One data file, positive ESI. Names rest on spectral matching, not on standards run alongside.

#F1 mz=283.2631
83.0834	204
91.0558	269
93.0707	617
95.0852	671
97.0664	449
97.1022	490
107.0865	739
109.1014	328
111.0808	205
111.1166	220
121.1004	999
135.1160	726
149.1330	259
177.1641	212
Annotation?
Ion formula C18H35O2+; adduct and structure open. This ion alone may not settle the call. Retention time: 7.1 min.
Fragment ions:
149.1330: C11H17+
135.1160: C10H15+
121.1004: C9H13+
111.1166: C8H15+
111.0808: C7H11O+
109.1014: C8H13+
107.0865: C8H11+
95.0852: C7H11+
93.0707: C7H9+

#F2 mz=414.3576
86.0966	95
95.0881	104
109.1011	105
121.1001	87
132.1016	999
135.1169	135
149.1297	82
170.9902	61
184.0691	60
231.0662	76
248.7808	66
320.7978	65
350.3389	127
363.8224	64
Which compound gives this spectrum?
Ion formula C24H48NO4+; adduct and structure open. Retention time: 7.2 min.
Fragment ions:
135.1169: C10H15+
132.1016: C6H14NO2+
109.1011: C8H13+
86.0966: C5H12N+

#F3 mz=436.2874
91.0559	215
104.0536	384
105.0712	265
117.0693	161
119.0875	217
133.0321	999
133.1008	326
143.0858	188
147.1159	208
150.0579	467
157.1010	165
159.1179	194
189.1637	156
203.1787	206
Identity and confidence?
C25H42NO3S+; most likely C25H41NO3S as [M+H]+. No structure assigned. Retention time: 7.6 min.
Fragment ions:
203.1787: C15H23+
189.1637: C14H21+
157.1010: C12H13+
150.0579: C5H12NO2S+
147.1159: C11H15+
143.0858: C11H11+
133.1008: C10H13+
133.0321: C5H9O2S+
117.0693: C9H9+
104.0536: C4H10NS+

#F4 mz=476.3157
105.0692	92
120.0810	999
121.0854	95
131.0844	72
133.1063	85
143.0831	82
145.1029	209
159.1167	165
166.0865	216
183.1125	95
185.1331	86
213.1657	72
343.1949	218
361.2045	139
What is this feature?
Tentative: FA 22:6 amide of phenylalanine (C31H41NO3, [M+H]+). Retention time: 7.8 min.
Fragment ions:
185.1331: C14H17+
166.0865: C9H12NO2+
159.1167: C12H15+
120.0810: C8H10N+
105.0692: C8H9+

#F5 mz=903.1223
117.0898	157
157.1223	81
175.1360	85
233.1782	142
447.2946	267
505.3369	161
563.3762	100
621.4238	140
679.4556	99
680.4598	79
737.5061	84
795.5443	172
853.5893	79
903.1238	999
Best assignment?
Unknown. Retention time: 9.8 min.

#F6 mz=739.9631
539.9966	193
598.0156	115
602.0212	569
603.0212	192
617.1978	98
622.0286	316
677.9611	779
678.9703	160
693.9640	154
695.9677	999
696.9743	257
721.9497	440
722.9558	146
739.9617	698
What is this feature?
Formula C18H16FN7O18S2 ([M+K]+), rings plus double bonds: 14. No structure assigned. Retention time: 12.5 min.
Fragment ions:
739.9617: precursor
721.9497: C18H14FKN7O17S2+ (H2O lost)
695.9677: C17H16FKN7O16S2+ (CO2 lost)
678.9703: C17H15FKN7O15S2+•
677.9611: C17H14FKN7O15S2+ (CH2O3 lost)
622.0286: C17H13FN7O18+
602.0212: C17H12N7O18+
598.0156: C15H16N7O15S2+

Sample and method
Organism or sample type: Mus musculus
Instrument: impact
Sample metadata: material: caecum tissue; extract: methanol-water (1:1); health: healthy; method: C18 RP-UHPLC, Bruker Maxis Impact, positive ESI
Study: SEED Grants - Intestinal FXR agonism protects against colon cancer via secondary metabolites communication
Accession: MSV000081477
